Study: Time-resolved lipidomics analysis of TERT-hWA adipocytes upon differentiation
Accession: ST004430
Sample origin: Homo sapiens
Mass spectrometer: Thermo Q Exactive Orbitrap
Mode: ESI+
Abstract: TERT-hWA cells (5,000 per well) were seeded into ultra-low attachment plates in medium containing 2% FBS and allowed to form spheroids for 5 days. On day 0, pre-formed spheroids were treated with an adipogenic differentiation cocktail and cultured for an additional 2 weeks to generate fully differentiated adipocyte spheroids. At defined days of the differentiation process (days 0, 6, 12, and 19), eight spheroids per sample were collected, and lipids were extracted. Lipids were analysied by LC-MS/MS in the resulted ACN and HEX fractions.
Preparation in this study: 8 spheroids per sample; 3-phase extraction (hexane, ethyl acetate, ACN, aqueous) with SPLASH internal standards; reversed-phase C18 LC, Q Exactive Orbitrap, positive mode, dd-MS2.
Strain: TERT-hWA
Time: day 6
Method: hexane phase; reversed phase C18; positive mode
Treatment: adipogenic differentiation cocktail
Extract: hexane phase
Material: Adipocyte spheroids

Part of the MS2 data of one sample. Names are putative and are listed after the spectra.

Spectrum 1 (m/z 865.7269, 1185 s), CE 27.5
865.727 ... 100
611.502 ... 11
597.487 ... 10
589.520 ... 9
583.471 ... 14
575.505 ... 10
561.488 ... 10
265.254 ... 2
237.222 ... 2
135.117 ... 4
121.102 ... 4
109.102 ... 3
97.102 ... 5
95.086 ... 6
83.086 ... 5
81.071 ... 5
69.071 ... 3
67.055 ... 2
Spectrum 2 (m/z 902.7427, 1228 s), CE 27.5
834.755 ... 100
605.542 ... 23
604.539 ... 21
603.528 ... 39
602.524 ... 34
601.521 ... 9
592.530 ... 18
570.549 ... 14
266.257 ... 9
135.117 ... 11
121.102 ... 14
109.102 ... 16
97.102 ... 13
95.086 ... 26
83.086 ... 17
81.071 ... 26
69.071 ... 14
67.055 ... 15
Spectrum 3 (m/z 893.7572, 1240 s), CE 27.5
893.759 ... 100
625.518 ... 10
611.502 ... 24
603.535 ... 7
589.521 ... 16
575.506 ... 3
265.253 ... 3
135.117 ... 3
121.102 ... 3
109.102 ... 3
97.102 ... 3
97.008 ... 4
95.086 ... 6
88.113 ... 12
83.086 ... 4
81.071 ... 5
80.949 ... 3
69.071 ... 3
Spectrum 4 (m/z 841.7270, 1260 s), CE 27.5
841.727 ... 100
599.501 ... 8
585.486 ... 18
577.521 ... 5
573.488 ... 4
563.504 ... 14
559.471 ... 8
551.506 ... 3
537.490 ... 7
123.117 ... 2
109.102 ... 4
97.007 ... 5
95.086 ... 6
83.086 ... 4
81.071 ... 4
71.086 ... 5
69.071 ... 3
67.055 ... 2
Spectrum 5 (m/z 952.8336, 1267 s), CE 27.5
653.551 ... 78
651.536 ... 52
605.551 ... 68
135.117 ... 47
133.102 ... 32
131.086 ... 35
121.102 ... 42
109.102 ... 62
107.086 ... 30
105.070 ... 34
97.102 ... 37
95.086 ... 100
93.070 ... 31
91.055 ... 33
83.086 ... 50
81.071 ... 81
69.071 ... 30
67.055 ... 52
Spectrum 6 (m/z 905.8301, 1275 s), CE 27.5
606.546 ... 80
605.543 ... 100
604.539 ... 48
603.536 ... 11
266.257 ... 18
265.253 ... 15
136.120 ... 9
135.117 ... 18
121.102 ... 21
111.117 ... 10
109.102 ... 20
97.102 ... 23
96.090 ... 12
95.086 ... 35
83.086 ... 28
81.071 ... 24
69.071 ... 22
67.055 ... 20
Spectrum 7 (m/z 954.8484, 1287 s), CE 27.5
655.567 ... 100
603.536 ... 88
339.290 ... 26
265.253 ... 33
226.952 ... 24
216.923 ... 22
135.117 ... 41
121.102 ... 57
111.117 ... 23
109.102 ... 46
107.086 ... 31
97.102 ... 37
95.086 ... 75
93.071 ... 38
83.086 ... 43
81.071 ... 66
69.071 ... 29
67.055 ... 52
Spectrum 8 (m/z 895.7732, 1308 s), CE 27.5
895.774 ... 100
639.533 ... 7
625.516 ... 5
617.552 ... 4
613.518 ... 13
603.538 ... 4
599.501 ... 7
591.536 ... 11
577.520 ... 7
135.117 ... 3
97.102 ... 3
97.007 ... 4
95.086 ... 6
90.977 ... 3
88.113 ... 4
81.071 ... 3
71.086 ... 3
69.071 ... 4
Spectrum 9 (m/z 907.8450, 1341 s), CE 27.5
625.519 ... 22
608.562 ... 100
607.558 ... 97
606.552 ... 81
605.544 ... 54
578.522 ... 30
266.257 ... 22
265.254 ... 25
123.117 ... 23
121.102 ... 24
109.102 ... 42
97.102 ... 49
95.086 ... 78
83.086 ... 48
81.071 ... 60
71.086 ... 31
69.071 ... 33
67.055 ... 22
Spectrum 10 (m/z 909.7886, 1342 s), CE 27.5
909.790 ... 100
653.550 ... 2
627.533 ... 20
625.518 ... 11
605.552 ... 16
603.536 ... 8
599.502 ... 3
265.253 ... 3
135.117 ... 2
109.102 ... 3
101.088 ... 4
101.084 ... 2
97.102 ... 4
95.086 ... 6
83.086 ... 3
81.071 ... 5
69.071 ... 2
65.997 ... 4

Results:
1 (865.7269): Likely formula C54H98O6 ([M+Na]+, ion C54H98NaO6+).
Annotated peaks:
67.055 = C5H7+
69.071 = C5H9+
81.071 = C6H9+
83.086 = C6H11+
95.086 = C7H11+
97.102 = C7H13+
109.102 = C8H13+
121.102 = C9H13+
135.117 = C10H15+
237.222 = C16H29O+
265.254 = C18H33O+
583.471 = C36H64NaO4+
597.487 = C37H66NaO4+
611.502 = C38H68NaO4+
865.727 = C54H98NaO6+ precursor
2 (902.7427): Composition C53H101NNaO8+; not identified further. This ion alone may not settle the call.
Annotated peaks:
67.055 = C5H7+
69.071 = C5H9+
81.071 = C6H9+
83.086 = C6H11+
95.086 = C7H11+
97.102 = C7H13+
109.102 = C8H13+
121.102 = C9H13+
135.117 = C10H15+
570.549 = C35H72NO4+
592.530 = C35H71NNaO4+
605.542 = C38H71NO4+•
3 (893.7572): Likely formula C56H102O6 ([M+Na]+, ion C56H102NaO6+). Likely class: Glycerolipids.
Annotated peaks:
69.071 = C5H9+
81.071 = C6H9+
83.086 = C6H11+
95.086 = C7H11+
97.102 = C7H13+
109.102 = C8H13+
121.102 = C9H13+
135.117 = C10H15+
265.253 = C18H33O+
575.506 = C37H67O4+
611.502 = C38H68NaO4+
625.518 = C39H70NaO4+
893.759 = C56H102NaO6+ precursor
4 (841.7270): Likely formula C52H98O6 ([M+Na]+, ion C52H98NaO6+). Likely class: Glycerolipids.
Annotated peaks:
67.055 = C5H7+
69.071 = C5H9+
71.086 = C5H11+
81.071 = C6H9+
83.086 = C6H11+
95.086 = C7H11+
109.102 = C8H13+
123.117 = C9H15+
537.490 = C34H65O4+
551.506 = C35H67O4+
559.471 = C34H64NaO4+
573.488 = C35H66NaO4+
585.486 = C36H66NaO4+
841.727 = C52H98NaO6+ precursor
5 (952.8336): Tentative composition C61H110NO6+.
Annotated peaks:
67.055 = C5H7+
69.071 = C5H9+
81.071 = C6H9+
83.086 = C6H11+
91.055 = C7H7+
93.070 = C7H9+
95.086 = C7H11+
97.102 = C7H13+
105.070 = C8H9+
107.086 = C8H11+
109.102 = C8H13+
121.102 = C9H13+
131.086 = C10H11+
133.102 = C10H13+
135.117 = C10H15+
605.551 = C39H73O4+
651.536 = C43H71O4+
653.551 = C43H73O4+
6 (905.8301): Composition C56H109N2O6+; not identified further. This ion alone may not settle the call.
Annotated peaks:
67.055 = C5H7+
69.071 = C5H9+
81.071 = C6H9+
83.086 = C6H11+
95.086 = C7H11+
97.102 = C7H13+
109.102 = C8H13+
111.117 = C8H15+
121.102 = C9H13+
135.117 = C10H15+
265.253 = C18H33O+
603.536 = C39H71O4+
605.543 = C38H71NO4+•
7 (954.8484): triacylglycerol; TG 58:5; C61H108O6; [M+NH4]+.
Annotated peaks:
67.055 = C5H7+
69.071 = C5H9+
81.071 = C6H9+
83.086 = C6H11+
93.071 = C7H9+
95.086 = C7H11+
97.102 = C7H13+
107.086 = C8H11+
109.102 = C8H13+
111.117 = C8H15+
121.102 = C9H13+
135.117 = C10H15+
265.253 = C18H33O+
339.290 = C21H39O3+
603.536 = C39H71O4+
655.567 = C43H75O4+
8 (895.7732): Tentative composition C56H104NaO6+.
Annotated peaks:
69.071 = C5H9+
71.086 = C5H11+
81.071 = C6H9+
95.086 = C7H11+
97.102 = C7H13+
135.117 = C10H15+
603.538 = C39H71O4+
613.518 = C38H70NaO4+
639.533 = C40H72NaO4+
895.774 = C56H104NaO6+ precursor
9 (907.8450): Composition C56H111N2O6+; not identified further. This ion alone may not settle the call.
Annotated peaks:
67.055 = C5H7+
69.071 = C5H9+
71.086 = C5H11+
81.071 = C6H9+
83.086 = C6H11+
95.086 = C7H11+
97.102 = C7H13+
109.102 = C8H13+
121.102 = C9H13+
123.117 = C9H15+
265.254 = C18H33O+
608.562 = C38H74NO4+
625.519 = C36H69N2O6+
10 (909.7886): Likely formula C57H106O6 ([M+Na]+, ion C57H106NaO6+). Likely class: Glycerolipids.
Annotated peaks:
69.071 = C5H9+
81.071 = C6H9+
83.086 = C6H11+
95.086 = C7H11+
97.102 = C7H13+
109.102 = C8H13+
135.117 = C10H15+
265.253 = C18H33O+
599.502 = C37H68NaO4+
625.518 = C39H70NaO4+
627.533 = C39H72NaO4+
653.550 = C41H74NaO4+
909.790 = C57H106NaO6+ precursor
